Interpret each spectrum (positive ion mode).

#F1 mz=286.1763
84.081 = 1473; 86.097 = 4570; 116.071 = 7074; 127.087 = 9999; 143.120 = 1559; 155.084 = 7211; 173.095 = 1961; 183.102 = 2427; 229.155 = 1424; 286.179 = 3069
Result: Ion C13H24N3O4+, likely [M+H]+ of C13H23N3O4; structure open. Retention time: 89 s.

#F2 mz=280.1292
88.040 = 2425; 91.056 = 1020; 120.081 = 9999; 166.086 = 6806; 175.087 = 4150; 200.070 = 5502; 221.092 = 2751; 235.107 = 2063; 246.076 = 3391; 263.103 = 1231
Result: Level 3: C13H17N3O4 | [M+H]+ | asparaginyl-phenylalanine or isomer | NC(=O)CC(N)C(=O)NC(Cc1ccccc1)C(=O)O. Retention time: 60 s.

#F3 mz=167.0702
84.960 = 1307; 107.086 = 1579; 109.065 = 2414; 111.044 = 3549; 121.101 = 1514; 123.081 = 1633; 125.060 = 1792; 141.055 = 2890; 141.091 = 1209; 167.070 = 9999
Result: Peaks explained: 141.055 C7H9O3+, 125.060 C7H9O2+, 111.044 C6H7O2+, 109.065 C7H9O+. Ion formula C9H11O3+; adduct and structure open. Retention time: 109 s.

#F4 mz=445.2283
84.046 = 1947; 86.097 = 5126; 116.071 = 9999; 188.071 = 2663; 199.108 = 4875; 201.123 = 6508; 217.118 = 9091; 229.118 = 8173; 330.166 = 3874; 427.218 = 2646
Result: Fragment formulas: 229.118 C10H17N2O4+, 217.118 C9H17N2O4+, 116.071 C5H10NO2+. Ion C19H33N4O8+, likely [M+H]+ of C19H32N4O8; structure open. Retention time: 65 s.

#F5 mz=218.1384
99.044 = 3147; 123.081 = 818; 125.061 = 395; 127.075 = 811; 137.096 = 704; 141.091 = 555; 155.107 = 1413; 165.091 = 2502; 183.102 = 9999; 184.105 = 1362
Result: Assigned ions: 183.102 C10H15O3+, 99.044 C5H7O2+. Ion C10H20NO4+, likely [M+NH4]+ of C10H16O4; structure open. Retention time: 96 s.
Chance of each structure for C10H16O4 [M+NH4]+: 6,9-dioxo-decanoic acid, CC(=O)CCC(=O)CCCCC(=O)O 18%; something else 82%

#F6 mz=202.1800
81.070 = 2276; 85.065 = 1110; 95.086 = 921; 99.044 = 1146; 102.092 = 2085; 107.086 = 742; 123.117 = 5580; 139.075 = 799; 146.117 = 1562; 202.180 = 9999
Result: Ion formula C11H24NO2+; adduct and structure open. Retention time: 98 s.

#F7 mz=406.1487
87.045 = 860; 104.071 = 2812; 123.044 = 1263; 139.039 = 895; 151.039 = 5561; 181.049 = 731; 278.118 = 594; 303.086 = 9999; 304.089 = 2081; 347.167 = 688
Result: Ion C20H24NO8+, likely [M+H]+ of C20H23NO8; structure open. Retention time: 93 s.
Chance of each structure for C20H23NO8 [M+H]+: O=C(O)CCCNCc1c(O)cc(O)c2c1OC(c1ccc(O)c(O)c1)C(O)C2 (in silico) 20%; something else 80%

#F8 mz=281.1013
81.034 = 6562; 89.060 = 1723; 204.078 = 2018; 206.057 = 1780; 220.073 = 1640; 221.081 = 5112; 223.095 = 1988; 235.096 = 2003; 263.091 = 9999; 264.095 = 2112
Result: Ion formula C14H17O6+; adduct and structure open. Retention time: 105 s.

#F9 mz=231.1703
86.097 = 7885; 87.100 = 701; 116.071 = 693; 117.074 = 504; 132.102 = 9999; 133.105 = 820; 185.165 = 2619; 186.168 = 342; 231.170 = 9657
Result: Main product ions: 185.165 C10H21N2O+, 132.102 C6H14NO2+, 116.071 C5H10NO2+, 86.097 C5H12N+. Ion formula C11H23N2O3+; adduct and structure open. Retention time: 71 s.

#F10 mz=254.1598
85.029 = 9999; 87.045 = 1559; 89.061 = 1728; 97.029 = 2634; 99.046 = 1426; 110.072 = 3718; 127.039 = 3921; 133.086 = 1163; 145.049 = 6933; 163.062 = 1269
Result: Assigned ions: 127.039 C6H7O3+, 85.029 C4H5O2+. Ion C10H24NO6+, likely [M+NH4]+ of C10H20O6; structure open. Retention time: 77 s.
Chance of each structure for C10H20O6 [M+NH4]+: Butyl-a-glucopyranoside, CCCCOC1OC(CO)C(O)C(O)C1O 10%; 2-(hydroxymethyl)-6-(2-methylpropoxy)oxane-3,4,5-triol, CC(C)COC1OC(CO)C(O)C(O)C1O 5%; 2-butan-2-yloxy-6-(hydroxymethyl)oxane-3,4,5-triol, CCC(C)OC1OC(CO)C(O)C(O)C1O 4%; something else 81%

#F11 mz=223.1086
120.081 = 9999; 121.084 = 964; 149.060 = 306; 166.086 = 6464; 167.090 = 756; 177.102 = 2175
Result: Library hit: Glycyl-L-phenylalanine; C11H14N2O3; [M+H]+; NCC(=O)NC(Cc1ccccc1)C(=O)O. Retention time: 64 s.

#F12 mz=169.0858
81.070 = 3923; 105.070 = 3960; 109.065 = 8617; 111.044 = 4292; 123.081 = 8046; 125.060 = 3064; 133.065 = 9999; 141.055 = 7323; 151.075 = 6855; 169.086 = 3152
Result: Fragment formulas: 133.065 C9H9O+, 123.081 C8H11O+, 109.065 C7H9O+. Ion formula C9H13O3+; adduct and structure open. Retention time: 78 s.

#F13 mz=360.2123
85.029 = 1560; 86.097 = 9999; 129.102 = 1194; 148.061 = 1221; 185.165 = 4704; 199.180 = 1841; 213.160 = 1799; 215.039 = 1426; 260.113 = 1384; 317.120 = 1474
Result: Ion C16H30N3O6+, likely [M+H]+ of C16H29N3O6; structure open. Retention time: 53 s.
Chance of each structure for C16H29N3O6 [M+H]+: Leu-Val-Glu, CC(C)CC(N)C(=O)NC(C(=O)NC(CCC(=O)O)C(=O)O)C(C)C 7%; Val-Leu-Glu, CC(C)CC(NC(=O)C(N)C(C)C)C(=O)NC(CCC(=O)O)C(=O)O 4%; Val-Ile-Glu, CCC(C)C(NC(=O)C(N)C(C)C)C(=O)NC(CCC(=O)O)C(=O)O 3%; something else 86%

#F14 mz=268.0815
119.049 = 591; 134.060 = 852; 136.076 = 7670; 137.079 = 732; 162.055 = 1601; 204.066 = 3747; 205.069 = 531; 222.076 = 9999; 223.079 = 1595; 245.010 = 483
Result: Ion C12H14NO6+, likely [M+H]+ of C12H13NO6; structure open. Retention time: 81 s.
Chance of each structure for C12H13NO6 [M+H]+: O=C(O)CC(=O)NC(Cc1ccc(O)cc1)C(=O)O (in silico) 16%; something else 84%

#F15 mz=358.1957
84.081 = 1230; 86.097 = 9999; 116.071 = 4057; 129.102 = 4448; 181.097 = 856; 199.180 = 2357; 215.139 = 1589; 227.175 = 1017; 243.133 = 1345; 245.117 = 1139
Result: Ion C16H28N3O6+, likely [M+H]+ of C16H27N3O6; structure open. Retention time: 68 s.

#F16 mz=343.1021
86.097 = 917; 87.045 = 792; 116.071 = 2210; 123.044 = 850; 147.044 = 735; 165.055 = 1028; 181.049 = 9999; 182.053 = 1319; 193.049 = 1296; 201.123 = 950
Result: Ion formula C15H19O9+; adduct and structure open. Retention time: 98 s.

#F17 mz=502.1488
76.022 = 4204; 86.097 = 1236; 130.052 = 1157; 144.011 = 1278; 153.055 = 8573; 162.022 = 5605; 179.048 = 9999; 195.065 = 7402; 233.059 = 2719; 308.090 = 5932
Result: Fragments: 308.090 C10H18N3O6S+, 195.065 C10H11O4+, 179.048 C5H11N2O3S+, 162.022 C5H8NO3S+, 153.055 C8H9O3+, 76.022 C2H6NS+. Ion C20H28N3O10S+, likely [M+H]+ of C20H27N3O10S; structure open. Retention time: 81 s.

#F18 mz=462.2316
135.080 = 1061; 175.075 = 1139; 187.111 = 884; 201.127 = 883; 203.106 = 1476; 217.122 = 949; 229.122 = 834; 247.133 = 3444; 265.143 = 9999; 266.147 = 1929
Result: Fragments: 265.143 C15H21O4+, 247.133 C15H19O3+, 203.106 C13H15O2+, 175.075 C11H11O2+. Ion C21H36NO10+, likely [M+NH4]+ of C21H32O10; structure open. Retention time: 96 s.
Chance of each structure for C21H32O10 [M+NH4]+: dihydrophaseic acid 4-O-glucoside, CC(C=CC1(O)C2(C)COC1(C)CC(OC1OC(CO)C(O)C(O)C1O)C2)=CC(=O)O 28%; CC1C2(OC3OC(CO)C(O)C(O)C3O)CC34CC(=O)OC3(CC(O)C4C)C1(C)CO2 5%; something else 67%

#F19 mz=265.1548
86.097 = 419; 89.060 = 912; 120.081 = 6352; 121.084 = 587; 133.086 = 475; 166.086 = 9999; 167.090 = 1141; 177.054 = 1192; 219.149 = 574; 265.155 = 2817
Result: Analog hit: Glycyl-L-phenylalanine | NCC(=O)NC(Cc1ccccc1)C(=O)O | [M+H]+ | delta +42.0470 | +C3H6. So [M+H]+ of C14H20N2O3. The scaffold is a hypothesis. Retention time: 104 s.

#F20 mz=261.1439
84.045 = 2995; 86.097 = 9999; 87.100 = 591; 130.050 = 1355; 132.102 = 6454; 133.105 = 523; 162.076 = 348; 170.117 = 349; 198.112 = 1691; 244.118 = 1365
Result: Fragment formulas: 132.102 C6H14NO2+, 86.097 C5H12N+, 84.045 C4H6NO+. gamma-Glutamylleucine, C11H20N2O5, [M+H]+, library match (level 2). SMILES CC(C)CC(NC(=O)CCC(N)C(=O)O)C(=O)O Regioisomers cannot be ruled out by MS2. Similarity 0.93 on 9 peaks. Retention time: 66 s.

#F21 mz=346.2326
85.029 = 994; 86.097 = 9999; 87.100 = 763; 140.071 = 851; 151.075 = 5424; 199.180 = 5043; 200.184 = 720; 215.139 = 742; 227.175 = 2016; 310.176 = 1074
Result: Ion C16H32N3O5+, likely [M+H]+ of C16H31N3O5; structure open. Retention time: 95 s.

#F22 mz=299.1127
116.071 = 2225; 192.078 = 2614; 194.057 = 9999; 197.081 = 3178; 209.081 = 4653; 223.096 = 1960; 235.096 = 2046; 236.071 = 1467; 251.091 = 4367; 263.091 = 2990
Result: Assigned ions: 251.091 C13H15O5+, 209.081 C11H13O4+. Formula C14H18O7 ([M+H]+), rings plus double bonds: 6. No structure assigned. Retention time: 108 s.

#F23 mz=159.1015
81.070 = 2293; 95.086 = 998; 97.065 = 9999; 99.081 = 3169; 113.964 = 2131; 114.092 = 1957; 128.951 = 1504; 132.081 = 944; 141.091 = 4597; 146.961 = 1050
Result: Fragment formulas: 141.091 C8H13O2+, 97.065 C6H9O+. Ion C8H15O3+, likely [M+H]+ of C8H14O3; structure open. Retention time: 67 s.

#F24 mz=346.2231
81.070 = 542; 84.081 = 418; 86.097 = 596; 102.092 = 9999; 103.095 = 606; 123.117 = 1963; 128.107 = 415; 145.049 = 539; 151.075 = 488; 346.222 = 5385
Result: Main product ions: 123.117 C9H15+, 102.092 C5H12NO+. Ion C17H32NO6+, likely [M+H]+ of C17H31NO6; structure open. Retention time: 70 s.
Chance of each structure for C17H31NO6 [M+H]+: CC1(C)CC(OC(=O)CCC(=O)OCCO)CC(C)(C)N1CCO (in silico) 16%; CC1(C)CC(OCCOC(=O)CCC(=O)O)CC(C)(C)N1CCO (in silico) 5%; something else 79%

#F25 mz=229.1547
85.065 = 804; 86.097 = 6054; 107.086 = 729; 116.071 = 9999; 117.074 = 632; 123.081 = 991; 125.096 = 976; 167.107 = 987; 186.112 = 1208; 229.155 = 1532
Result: Main product ions: 186.112 C9H16NO3+, 116.071 C5H10NO2+, 86.097 C5H12N+. Ion formula C11H21N2O3+; adduct and structure open. Likely class: Carboxylic acids and derivatives. Retention time: 84 s.

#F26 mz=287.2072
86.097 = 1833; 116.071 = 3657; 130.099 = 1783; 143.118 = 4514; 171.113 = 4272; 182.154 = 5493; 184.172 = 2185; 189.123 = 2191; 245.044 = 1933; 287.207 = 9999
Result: Ion C13H27N4O3+; neutral C13H26N4O3, RDBE 3; structure open. Retention time: 67 s.

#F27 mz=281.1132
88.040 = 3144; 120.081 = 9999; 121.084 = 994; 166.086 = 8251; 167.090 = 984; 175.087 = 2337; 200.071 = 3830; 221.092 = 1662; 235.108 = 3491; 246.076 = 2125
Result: Losses: CH2O2 (formic acid (or H2O + CO)) to 235.108. Marker ions: 120.081 phenylalanine immonium. C13H16N2O5, seen as [M+H]+. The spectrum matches Asp-Phe, OC(=O)C(Cc1ccccc1)N=C(O)C(N)CC(=O)O (MSI level 2). Retention time: 73 s.

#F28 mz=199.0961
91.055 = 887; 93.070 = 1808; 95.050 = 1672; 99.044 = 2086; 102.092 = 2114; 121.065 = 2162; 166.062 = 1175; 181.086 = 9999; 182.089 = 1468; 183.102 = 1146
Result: Fragments: 181.086 C10H13O3+, 121.065 C8H9O+, 99.044 C5H7O2+, 95.050 C6H7O+, 93.070 C7H9+, 91.055 C7H7+. Ion formula C10H15O4+; adduct and structure open. Retention time: 88 s.

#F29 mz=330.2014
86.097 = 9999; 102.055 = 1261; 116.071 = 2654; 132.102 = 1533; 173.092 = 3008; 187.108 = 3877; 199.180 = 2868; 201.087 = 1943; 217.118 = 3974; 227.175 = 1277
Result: Ion C15H28N3O5+, likely [M+H]+ of C15H27N3O5; structure open. Retention time: 63 s.
Chance of each structure for C15H27N3O5 [M+H]+: Ile-Pro-Thr, CCC(C)C(N)C(=O)N1CCCC1C(=O)NC(C(=O)O)C(C)O 19%; Leu-Pro-Thr, CC(C)CC(N)C(=O)N1CCCC1C(=O)NC(C(=O)O)C(C)O 6%; Ile-Thr-Pro, CCC(C)C(N)C(=O)NC(C(=O)N1CCCC1C(=O)O)C(C)O 3%; something else 72%

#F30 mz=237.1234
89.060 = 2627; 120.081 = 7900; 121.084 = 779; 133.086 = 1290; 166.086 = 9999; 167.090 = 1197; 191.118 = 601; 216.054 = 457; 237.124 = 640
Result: Assigned ions: 191.118 C11H15N2O+, 166.086 C9H12NO2+, 120.081 C8H10N+. Ion formula C12H17N2O3+; adduct and structure open. Likely class: Carboxylic acids and derivatives. Retention time: 65 s.
Chance of each structure for C12H16N2O3 [M+H]+: Ala-phe, CC(N)C(=O)NC(Cc1ccccc1)C(=O)O 29%; 2-(ethylcarbamoylamino)-3-phenylpropanoic acid, CCNC(=O)NC(Cc1ccccc1)C(=O)O 8%; beta-Ala-Phe, NCCC(=O)NC(Cc1ccccc1)C(=O)O 3%; something else 60%

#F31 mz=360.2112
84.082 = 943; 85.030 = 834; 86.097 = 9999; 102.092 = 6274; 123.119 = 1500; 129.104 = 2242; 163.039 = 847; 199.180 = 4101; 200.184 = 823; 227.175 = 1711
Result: Fragments: 199.180 C11H23N2O+, 102.092 C5H12NO+, 86.097 C5H12N+. Ion C16H30N3O6+, likely [M+H]+ of C16H29N3O6; structure open. Retention time: 83 s.

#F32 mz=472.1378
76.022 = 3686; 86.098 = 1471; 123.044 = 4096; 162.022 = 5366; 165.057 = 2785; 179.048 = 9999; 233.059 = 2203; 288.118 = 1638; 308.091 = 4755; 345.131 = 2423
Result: Ion C19H26N3O9S+, likely [M+H]+ of C19H25N3O9S; structure open. Retention time: 73 s.

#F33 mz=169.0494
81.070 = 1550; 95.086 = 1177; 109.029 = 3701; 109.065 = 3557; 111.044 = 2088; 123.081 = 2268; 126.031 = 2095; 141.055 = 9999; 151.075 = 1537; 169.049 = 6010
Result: Assigned ions: 141.055 C7H9O3+, 111.044 C6H7O2+, 109.029 C6H5O2+, 81.070 C6H9+. Ion formula C8H9O4+; adduct and structure open. Retention time: 98 s.

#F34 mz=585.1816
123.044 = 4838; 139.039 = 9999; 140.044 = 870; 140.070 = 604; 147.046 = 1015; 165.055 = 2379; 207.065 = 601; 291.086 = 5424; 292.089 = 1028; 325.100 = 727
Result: Peaks explained: 291.086 C15H15O6+, 139.039 C7H7O3+, 123.044 C7H7O2+. Ion C26H33O15+, likely [M+H]+ of C26H32O15; structure open. Retention time: 94 s.

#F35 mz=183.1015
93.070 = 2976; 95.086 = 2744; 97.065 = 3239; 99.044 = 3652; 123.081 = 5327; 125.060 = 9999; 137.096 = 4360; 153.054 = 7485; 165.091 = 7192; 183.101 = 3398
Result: Ion formula C10H15O3+; adduct and structure open. Retention time: 98 s.

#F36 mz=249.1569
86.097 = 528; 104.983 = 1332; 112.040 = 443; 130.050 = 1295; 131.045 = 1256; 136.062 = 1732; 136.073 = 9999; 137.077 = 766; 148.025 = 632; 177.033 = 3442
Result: Ion formula C12H22N2NaO2+; adduct and structure open. Another ion of the same compound would help confirm this. Retention time: 63 s.

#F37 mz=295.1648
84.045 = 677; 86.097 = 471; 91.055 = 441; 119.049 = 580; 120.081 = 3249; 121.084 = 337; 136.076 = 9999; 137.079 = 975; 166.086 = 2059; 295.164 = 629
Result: Characteristic ions: 136.076 tyrosine immonium, 120.081 phenylalanine immonium, 86.097 leucine/isoleucine immonium. C15H22N2O4, seen as [M+H]+. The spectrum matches H-Tyr-Leu-OH, CC(C)CC(NC(=O)C(N)Cc1ccc(O)cc1)C(=O)O (MSI level 2). Stereochemistry is not determined. Retention time: 105 s.

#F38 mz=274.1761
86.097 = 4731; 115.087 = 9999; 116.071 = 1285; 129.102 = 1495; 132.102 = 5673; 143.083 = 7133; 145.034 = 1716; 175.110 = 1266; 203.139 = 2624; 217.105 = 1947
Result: Ion C12H24N3O4+, likely [M+H]+ of C12H23N3O4; structure open. Retention time: 62 s.

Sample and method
Source given for the study: environmental samples
Mass spectrometer: Q-Exactive
Preparation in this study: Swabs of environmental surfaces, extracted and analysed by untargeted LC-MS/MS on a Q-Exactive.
Material: environmental swab
Setting: human habitat
Study: MS Human Habitat Group 2
